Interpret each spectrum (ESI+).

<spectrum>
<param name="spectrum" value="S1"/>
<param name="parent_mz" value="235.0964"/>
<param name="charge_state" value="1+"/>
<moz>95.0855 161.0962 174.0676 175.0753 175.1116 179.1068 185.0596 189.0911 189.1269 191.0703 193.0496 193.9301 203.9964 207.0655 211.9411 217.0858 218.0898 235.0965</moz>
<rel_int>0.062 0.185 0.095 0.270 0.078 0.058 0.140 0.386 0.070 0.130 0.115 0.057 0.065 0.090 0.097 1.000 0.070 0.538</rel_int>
<annotation>"C7H11+" "C11H13O+" "" "C11H11O2+" "" "C11H15O2+" "C12H9O2+" "C12H13O2+" "" "C11H11O3+" "C10H9O4+" "" "" "C11H11O4+" "" "C13H13O3+" "" "precursor"</annotation>
</spectrum>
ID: Ion C13H15O4+, likely [M+H]+ of C13H14O4; structure open. tR 98 s.

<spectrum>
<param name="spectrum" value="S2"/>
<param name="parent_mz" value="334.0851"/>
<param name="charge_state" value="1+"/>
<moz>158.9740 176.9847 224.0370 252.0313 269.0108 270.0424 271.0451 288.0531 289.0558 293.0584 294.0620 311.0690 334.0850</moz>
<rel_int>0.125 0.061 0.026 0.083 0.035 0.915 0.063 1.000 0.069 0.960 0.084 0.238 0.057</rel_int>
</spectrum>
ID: Not annotated. tR 116 s.

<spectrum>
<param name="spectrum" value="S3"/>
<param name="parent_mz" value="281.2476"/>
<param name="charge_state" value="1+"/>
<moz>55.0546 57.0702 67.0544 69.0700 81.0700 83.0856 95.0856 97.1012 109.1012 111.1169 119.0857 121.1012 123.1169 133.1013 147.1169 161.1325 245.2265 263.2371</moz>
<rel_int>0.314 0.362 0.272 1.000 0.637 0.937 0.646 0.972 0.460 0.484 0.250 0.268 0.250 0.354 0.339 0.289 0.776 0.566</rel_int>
<annotation>"" "C4H9+" "C5H7+" "C5H9+" "C6H9+" "C6H11+" "C7H11+" "C7H13+" "C8H13+" "C8H15+" "C9H11+" "C9H13+" "C9H15+" "C10H13+" "C11H15+" "" "C18H29+" "C18H31O+"</annotation>
</spectrum>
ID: FA 18:2, C18H32O2, [M+H]+ (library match). (fatty acid). tR 107 s.

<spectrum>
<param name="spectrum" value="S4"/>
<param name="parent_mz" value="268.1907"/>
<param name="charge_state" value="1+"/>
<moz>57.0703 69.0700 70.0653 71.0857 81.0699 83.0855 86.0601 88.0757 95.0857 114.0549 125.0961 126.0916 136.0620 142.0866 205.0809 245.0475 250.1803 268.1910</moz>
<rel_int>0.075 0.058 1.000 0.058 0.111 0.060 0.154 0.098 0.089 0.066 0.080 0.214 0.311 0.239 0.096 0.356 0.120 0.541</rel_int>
<annotation>"C4H9+" "C5H9+" "C4H8N+" "C5H11+" "C6H9+" "C6H11+" "C4H8NO+" "C4H10NO+" "C7H11+" "C5H8NO2+" "C8H13O+" "C7H12NO+" "" "C7H12NO2+" "" "" "C15H24NO2+" "precursor"</annotation>
</spectrum>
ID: The ion is C15H26NO3+. tR 113 s.

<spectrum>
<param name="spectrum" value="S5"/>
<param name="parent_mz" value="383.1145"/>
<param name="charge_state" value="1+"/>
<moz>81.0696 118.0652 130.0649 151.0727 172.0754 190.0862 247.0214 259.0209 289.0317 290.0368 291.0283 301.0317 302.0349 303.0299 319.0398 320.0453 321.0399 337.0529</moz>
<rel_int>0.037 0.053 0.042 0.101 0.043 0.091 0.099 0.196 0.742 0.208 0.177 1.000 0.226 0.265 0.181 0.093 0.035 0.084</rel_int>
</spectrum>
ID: Not annotated. tR 105 s.

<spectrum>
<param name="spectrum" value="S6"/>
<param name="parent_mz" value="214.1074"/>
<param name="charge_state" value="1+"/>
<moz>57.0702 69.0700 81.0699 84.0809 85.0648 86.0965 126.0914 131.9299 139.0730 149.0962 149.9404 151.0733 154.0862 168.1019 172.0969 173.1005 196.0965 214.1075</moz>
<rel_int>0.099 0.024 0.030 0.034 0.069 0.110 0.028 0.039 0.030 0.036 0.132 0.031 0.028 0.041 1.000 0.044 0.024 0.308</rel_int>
<annotation>"C4H9+" "" "" "" "C5H9O+" "C5H12N+" "" "" "" "" "" "" "" "C9H14NO2+" "C8H14NO3+" "" "" "precursor"</annotation>
</spectrum>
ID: The ion is C10H16NO4+. tR 125 s.

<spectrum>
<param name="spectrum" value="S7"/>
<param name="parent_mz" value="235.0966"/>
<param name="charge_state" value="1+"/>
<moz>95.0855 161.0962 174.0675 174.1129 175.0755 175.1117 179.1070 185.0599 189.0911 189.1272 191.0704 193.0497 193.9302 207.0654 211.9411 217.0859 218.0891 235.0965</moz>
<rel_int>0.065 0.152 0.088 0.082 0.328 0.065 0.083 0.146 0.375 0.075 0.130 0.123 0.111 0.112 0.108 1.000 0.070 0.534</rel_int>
<annotation>"C7H11+" "C11H13O+" "" "" "C11H11O2+" "" "C11H15O2+" "C12H9O2+" "C12H13O2+" "" "C11H11O3+" "C10H9O4+" "" "C11H11O4+" "" "C13H13O3+" "" "precursor"</annotation>
</spectrum>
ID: Ion C13H15O4+, likely [M+H]+ of C13H14O4; structure open. tR 109 s.

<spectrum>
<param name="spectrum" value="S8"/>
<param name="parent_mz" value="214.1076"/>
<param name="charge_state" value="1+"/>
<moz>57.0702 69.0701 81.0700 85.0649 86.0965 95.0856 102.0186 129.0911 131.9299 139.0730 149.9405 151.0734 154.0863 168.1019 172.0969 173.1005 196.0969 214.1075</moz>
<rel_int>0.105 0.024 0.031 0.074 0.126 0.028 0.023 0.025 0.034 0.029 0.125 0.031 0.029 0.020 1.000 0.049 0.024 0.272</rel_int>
<annotation>"C4H9+" "" "" "C5H9O+" "C5H12N+" "" "" "" "" "" "" "" "" "" "C8H14NO3+" "" "" "precursor"</annotation>
</spectrum>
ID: The ion is C10H16NO4+. tR 115 s.

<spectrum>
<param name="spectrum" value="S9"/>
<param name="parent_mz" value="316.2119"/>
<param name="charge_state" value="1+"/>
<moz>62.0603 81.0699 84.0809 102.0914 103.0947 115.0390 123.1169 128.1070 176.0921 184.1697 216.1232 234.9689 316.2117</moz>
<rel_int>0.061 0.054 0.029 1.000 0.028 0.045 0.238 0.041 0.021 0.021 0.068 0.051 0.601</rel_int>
<annotation>"C2H8NO+" "C6H9+" "" "C5H12NO+" "" "C5H7O3+" "C9H15+" "C7H14NO+" "" "" "C10H18NO4+" "" "precursor"</annotation>
</spectrum>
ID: Ion C16H30NO5+, likely [M+H]+ of C16H29NO5; structure open. Class: Fatty Acyls. tR 111 s.
Ranked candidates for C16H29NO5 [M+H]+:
COC(=O)CCC(=O)OCCN1C(C)(C)CC(O)CC1(C)C, p=0.11
CC1(C)CC(OC(=O)CCCC(=O)O)CC(C)(C)N1CCO (in silico), p=0.03
COC(=O)CCC(=O)OC1CC(C)(C)N(CCO)C(C)(C)C1 (in silico), p=0.03
other, p=0.83

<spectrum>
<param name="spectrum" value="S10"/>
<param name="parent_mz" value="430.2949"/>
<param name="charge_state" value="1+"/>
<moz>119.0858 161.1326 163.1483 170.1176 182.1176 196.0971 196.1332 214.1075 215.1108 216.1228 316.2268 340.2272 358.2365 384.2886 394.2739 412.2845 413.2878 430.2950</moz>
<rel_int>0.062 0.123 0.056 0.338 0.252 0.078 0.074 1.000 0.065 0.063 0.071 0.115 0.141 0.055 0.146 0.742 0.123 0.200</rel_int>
<annotation>"C9H11+" "C12H17+" "C12H19+" "C9H16NO2+ (piece *c1c(O)c(C(C)CC)n(C)c1O)" "C10H16NO2+" "C10H14NO3+ (piece *C(=O)c1c(O)c(C(C)CC)n(C)c1O)" "C11H18NO2+" "C10H16NO4+" "" "" "C20H30NO2+" "C22H30NO2+" "" "C25H38NO2+" "C26H36NO2+" "C26H38NO3+" "" "precursor"</annotation>
</spectrum>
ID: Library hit: CCC(C)c1c(O)c(C(=O)C2C3C(C)CC(C)CC3C=CC2C2(C)OC2C)c(O)n1C; C26H39NO4; [M+H]+. Isomers are not excluded. tR 124 s.

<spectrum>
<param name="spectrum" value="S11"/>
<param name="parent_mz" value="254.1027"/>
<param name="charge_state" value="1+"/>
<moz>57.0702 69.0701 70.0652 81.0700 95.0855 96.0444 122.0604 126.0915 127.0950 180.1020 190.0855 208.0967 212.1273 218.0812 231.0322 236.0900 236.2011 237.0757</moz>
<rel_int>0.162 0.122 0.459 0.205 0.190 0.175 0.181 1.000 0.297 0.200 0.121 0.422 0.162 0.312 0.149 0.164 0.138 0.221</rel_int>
<annotation>"C4H9+" "C5H9+" "C4H8N+" "C6H9+" "C7H11+" "C5H6NO+" "C7H8NO+" "C7H12NO+" "" "C10H14NO2+" "C11H12NO2+" "C11H14NO3+" "" "C12H12NO3+" "" "" "" "C12H13O5+"</annotation>
</spectrum>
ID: The ion is C12H16NO5+. tR 124 s.

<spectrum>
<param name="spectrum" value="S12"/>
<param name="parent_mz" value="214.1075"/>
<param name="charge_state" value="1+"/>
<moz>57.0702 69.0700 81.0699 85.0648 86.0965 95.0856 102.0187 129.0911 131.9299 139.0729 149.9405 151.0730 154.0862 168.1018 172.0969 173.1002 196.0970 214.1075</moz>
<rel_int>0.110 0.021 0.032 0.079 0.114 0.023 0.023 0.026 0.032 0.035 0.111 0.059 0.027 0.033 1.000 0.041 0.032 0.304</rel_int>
<annotation>"C4H9+" "" "" "C5H9O+" "C5H12N+" "" "" "" "" "" "" "" "" "" "C8H14NO3+" "" "" "precursor"</annotation>
</spectrum>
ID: The ion is C10H16NO4+. tR 104 s.

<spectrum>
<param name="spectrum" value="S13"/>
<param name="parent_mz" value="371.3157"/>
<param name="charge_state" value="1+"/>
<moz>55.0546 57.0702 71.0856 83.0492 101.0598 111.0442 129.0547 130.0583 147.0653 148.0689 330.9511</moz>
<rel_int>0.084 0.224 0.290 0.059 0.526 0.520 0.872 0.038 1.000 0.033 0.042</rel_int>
<annotation>"C4H7+" "C4H9+ (piece *CCCC)" "C5H11+" "C5H7O+" "C5H9O2+" "C6H7O2+" "C6H9O3+" "" "C6H11O4+" "" ""</annotation>
</spectrum>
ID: Di(2-ethylhexyl) adipate, C22H42O4, [M+H]+, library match (level 2). SMILES C(CC)CC(CC)COC(=O)CCCCC(=O)OCC(CC)CCCC. Compound class: Lipids and lipid-like molecules / Fatty Acyls. tR 100 s.

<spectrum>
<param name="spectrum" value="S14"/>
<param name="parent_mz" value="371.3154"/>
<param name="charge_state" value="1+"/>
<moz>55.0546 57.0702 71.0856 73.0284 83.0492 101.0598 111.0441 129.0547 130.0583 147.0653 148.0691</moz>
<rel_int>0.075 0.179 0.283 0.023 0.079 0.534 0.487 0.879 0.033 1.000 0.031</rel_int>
<annotation>"C4H7+" "C4H9+ (piece *CCCC)" "C5H11+" "" "C5H7O+" "C5H9O2+" "C6H7O2+" "C6H9O3+" "" "C6H11O4+" ""</annotation>
</spectrum>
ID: Putatively Di(2-ethylhexyl) adipate (C22H42O4, [M+H]+): CCCCC(CC)COC(=O)CCCCC(=O)OCC(CC)CCCC. (Fatty Acyls). tR 110 s.

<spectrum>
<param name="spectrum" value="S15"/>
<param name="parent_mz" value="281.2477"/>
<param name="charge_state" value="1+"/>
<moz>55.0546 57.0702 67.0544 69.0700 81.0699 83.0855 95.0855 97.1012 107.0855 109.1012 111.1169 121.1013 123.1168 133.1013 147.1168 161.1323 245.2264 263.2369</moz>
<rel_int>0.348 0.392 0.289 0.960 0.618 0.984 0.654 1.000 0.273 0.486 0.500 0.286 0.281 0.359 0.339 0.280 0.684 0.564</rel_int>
<annotation>"" "C4H9+" "C5H7+" "C5H9+" "C6H9+" "C6H11+" "C7H11+" "C7H13+" "C8H11+" "C8H13+" "C8H15+" "C9H13+" "C9H15+" "C10H13+" "C11H15+" "" "C18H29+" "C18H31O+"</annotation>
</spectrum>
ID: [M+H]+ of FA 18:2, C18H32O2; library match, given at the level the spectrum supports. Belongs to fatty acid. tR 118 s.

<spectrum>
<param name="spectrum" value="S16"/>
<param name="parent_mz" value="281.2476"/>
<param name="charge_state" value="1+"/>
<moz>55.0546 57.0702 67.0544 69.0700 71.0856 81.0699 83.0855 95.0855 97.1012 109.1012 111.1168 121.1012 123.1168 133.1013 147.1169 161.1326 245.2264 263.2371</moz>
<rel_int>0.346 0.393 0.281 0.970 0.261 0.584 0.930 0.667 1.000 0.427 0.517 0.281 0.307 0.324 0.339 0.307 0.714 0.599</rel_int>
<annotation>"" "C4H9+" "C5H7+" "C5H9+" "C5H11+" "C6H9+" "C6H11+" "C7H11+" "C7H13+" "C8H13+" "C8H15+" "C9H13+" "C9H15+" "C10H13+" "C11H15+" "" "C18H29+" "C18H31O+"</annotation>
</spectrum>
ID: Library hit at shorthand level: FA 18:2 | C18H32O2 | [M+H]+. Compound class: fatty acid. tR 97 s.

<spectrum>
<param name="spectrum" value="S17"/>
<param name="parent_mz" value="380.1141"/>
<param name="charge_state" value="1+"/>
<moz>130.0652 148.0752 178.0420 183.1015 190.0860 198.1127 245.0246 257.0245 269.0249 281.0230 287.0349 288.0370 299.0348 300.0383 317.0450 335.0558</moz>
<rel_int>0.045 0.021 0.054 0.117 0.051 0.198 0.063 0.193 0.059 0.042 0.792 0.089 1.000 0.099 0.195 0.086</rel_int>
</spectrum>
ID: Not annotated. tR 96 s.

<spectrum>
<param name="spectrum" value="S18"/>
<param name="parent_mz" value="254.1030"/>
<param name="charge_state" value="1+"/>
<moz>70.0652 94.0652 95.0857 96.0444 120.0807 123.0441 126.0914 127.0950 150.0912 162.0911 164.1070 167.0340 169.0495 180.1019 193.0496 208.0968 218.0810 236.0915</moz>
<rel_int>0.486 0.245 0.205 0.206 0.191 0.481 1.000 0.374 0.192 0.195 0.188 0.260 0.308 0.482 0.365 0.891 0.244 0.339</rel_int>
<annotation>"C4H8N+" "C6H8N+" "C7H11+" "C5H6NO+" "C8H10N+" "C7H7O2+" "C7H12NO+" "" "C9H12NO+" "C10H12NO+" "C10H14NO+" "C8H7O4+" "C8H9O4+" "C10H14NO2+" "C10H9O4+" "C11H14NO3+" "C12H12NO3+" "C12H14NO4+"</annotation>
</spectrum>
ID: The ion is C12H16NO5+. tR 102 s.

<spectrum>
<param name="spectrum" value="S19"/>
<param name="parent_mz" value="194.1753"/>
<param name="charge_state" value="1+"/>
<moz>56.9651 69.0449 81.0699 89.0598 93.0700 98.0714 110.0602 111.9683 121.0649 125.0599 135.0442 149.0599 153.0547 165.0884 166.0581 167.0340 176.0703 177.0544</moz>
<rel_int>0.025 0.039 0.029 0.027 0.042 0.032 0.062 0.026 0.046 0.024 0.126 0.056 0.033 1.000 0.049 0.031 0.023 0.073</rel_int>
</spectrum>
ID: No confident match or formula. tR 97 s.

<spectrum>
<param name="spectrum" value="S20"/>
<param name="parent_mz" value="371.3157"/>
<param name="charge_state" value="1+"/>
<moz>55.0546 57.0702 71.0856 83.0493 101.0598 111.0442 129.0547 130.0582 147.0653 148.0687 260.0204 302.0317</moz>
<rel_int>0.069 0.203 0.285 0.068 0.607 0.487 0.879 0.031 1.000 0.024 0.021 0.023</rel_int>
<annotation>"C4H7+" "C4H9+ (piece *CCCC)" "C5H11+" "C5H7O+" "C5H9O2+" "C6H7O2+" "C6H9O3+" "" "C6H11O4+" "" "" ""</annotation>
</spectrum>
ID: Level 2: Di(2-ethylhexyl) adipate | C22H42O4 | [M+H]+ | CCCCC(CC)COC(=O)CCCCC(=O)OCC(CC)CCCC. Class: Lipids and lipid-like molecules > Fatty Acyls. tR 121 s.

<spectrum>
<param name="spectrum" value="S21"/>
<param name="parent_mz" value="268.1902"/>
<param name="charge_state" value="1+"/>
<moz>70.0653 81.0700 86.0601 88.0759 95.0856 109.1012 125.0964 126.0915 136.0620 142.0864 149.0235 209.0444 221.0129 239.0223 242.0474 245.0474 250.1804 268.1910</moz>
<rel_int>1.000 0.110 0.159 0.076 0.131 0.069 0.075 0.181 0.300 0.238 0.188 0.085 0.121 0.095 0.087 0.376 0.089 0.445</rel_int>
<annotation>"C4H8N+" "C6H9+" "C4H8NO+" "C4H10NO+" "C7H11+" "C8H13+" "C8H13O+" "C7H12NO+" "" "C7H12NO2+" "" "" "" "" "" "" "C15H24NO2+" "precursor"</annotation>
</spectrum>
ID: The ion is C15H26NO3+. tR 102 s.

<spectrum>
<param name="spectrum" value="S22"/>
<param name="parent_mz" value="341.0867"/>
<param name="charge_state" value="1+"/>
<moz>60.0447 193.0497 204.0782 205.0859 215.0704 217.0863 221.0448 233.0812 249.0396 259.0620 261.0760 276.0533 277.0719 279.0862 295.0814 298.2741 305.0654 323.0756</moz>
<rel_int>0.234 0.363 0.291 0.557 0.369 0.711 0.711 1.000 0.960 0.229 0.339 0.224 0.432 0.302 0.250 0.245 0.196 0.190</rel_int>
<annotation>"" "C10H9O4+" "C12H12O3+•" "C12H13O3+" "C13H11O3+" "C13H13O3+" "C11H9O5+" "C13H13O4+" "C12H9O6+" "" "C14H13O5+" "" "C14H13O6+" "C14H15O6+" "C14H15O7+" "" "C15H13O7+" "C15H15O8+"</annotation>
</spectrum>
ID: Ion C15H17O9+, likely [M+H]+ of C15H16O9; structure open. tR 108 s.

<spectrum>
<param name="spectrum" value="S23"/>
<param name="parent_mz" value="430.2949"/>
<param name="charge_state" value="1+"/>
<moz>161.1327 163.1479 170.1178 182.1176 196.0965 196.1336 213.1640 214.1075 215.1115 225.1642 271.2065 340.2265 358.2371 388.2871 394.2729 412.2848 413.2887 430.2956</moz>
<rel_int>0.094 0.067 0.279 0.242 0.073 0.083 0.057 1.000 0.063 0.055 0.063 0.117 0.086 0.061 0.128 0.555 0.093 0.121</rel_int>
<annotation>"C12H17+" "C12H19+" "C9H16NO2+ (piece *c1c(O)c(C(C)CC)n(C)c1O)" "C10H16NO2+" "C10H14NO3+ (piece *C(=O)c1c(O)c(C(C)CC)n(C)c1O)" "C11H18NO2+" "C16H21+" "C10H16NO4+" "" "C17H21+" "" "C22H30NO2+" "C22H32NO3+ (piece *C1C=CC2CC(C)CC(C)C2C1C(=O)c1c(O)c(C(C)CC)n(C)c1O)" "" "C26H36NO2+" "C26H38NO3+" "" "precursor"</annotation>
</spectrum>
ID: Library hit: CCC(C)c1c(O)c(C(=O)C2C3C(C)CC(C)CC3C=CC2C2(C)OC2C)c(O)n1C; C26H39NO4; [M+H]+. tR 103 s.

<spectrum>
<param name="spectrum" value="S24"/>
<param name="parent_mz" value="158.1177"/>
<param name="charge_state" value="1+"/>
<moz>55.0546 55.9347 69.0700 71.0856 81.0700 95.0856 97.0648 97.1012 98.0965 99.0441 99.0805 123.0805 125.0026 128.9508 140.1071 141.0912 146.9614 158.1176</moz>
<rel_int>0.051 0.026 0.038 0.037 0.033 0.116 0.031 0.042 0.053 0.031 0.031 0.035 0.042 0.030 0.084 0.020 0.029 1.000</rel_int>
<annotation>"C4H7+" "" "C5H9+" "C5H11+" "C6H9+" "C7H11+" "C6H9O+" "C7H13+" "C6H12N+" "C5H7O2+" "C6H11O+" "C8H11O+" "" "" "C8H14NO+" "C8H13O2+" "" "precursor"</annotation>
</spectrum>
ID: The ion is C8H16NO2+. tR 98 s.

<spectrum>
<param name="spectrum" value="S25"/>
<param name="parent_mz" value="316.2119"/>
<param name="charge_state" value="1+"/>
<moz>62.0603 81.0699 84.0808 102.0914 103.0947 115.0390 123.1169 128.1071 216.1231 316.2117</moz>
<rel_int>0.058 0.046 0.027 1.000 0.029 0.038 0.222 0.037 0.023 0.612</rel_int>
<annotation>"C2H8NO+" "C6H9+" "" "C5H12NO+" "" "" "C9H15+" "" "" "precursor"</annotation>
</spectrum>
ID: Ion C16H30NO5+, likely [M+H]+ of C16H29NO5; structure open. Class: Fatty Acyls. tR 121 s.
Ranked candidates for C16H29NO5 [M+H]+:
COC(=O)CCC(=O)OCCN1C(C)(C)CC(O)CC1(C)C, p=0.11
CC1(C)CC(OC(=O)CCCC(=O)O)CC(C)(C)N1CCO (in silico), p=0.03
COC(=O)CCC(=O)OC1CC(C)(C)N(CCO)C(C)(C)C1 (in silico), p=0.03
other, p=0.83

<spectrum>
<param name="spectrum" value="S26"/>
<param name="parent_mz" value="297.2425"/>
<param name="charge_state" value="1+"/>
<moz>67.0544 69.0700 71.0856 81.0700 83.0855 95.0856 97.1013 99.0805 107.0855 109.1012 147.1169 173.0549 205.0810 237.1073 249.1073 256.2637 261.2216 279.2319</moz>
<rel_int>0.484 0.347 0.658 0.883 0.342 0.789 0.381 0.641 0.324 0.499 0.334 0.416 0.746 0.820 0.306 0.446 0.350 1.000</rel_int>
<annotation>"C5H7+" "C5H9+" "C5H11+" "C6H9+" "C6H11+" "C7H11+" "C7H13+" "C6H11O+" "C8H11+" "C8H13+" "C11H15+" "" "" "" "" "" "C18H29O+" "C18H31O2+"</annotation>
</spectrum>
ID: The ion is C18H33O3+. tR 117 s.

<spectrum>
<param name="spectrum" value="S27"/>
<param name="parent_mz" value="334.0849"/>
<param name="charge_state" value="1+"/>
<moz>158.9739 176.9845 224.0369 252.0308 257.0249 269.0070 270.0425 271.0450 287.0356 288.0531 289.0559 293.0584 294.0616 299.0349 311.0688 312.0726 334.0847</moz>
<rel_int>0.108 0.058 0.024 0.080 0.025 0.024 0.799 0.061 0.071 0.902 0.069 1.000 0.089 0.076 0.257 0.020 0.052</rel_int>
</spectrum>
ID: Unassigned. tR 106 s.

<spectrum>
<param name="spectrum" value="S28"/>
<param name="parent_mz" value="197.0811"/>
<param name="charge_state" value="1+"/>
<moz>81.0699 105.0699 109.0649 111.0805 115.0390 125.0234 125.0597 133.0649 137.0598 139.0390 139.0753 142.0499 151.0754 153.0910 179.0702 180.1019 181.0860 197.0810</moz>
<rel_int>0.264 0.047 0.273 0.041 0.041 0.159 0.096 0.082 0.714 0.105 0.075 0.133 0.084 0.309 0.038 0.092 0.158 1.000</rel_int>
<annotation>"C6H9+" "C8H9+" "C7H9O+" "C7H11O+" "C5H7O3+" "C6H5O3+" "C7H9O2+" "C9H9O+" "C8H9O2+" "C7H7O3+" "C8H11O2+" "" "C9H11O2+" "C9H13O2+" "C10H11O3+" "" "" "precursor"</annotation>
</spectrum>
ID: Ion C10H13O4+, likely [M+H]+ of C10H12O4; structure open. tR 103 s.

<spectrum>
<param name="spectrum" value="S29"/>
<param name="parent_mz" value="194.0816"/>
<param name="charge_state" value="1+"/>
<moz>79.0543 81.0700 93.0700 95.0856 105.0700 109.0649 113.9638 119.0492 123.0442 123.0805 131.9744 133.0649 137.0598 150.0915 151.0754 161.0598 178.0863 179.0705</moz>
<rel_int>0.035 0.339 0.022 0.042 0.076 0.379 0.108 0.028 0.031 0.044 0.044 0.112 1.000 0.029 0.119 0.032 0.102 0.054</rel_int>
<annotation>"" "C6H9+" "" "C7H11+" "C8H9+" "C7H9O+" "" "" "" "C8H11O+" "" "C9H9O+" "C8H9O2+" "" "C9H11O2+" "" "" ""</annotation>
</spectrum>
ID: The ion is C10H12NO3+. tR 118 s.

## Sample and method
Organism: Alternaria
Mass spectrometer: Q Exactive
Extract: ethyl acetate
Method: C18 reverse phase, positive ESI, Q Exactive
Material: fungal culture extract
Time: 3 weeks
Dataset: Chemical and Genetic Fungal Diversity
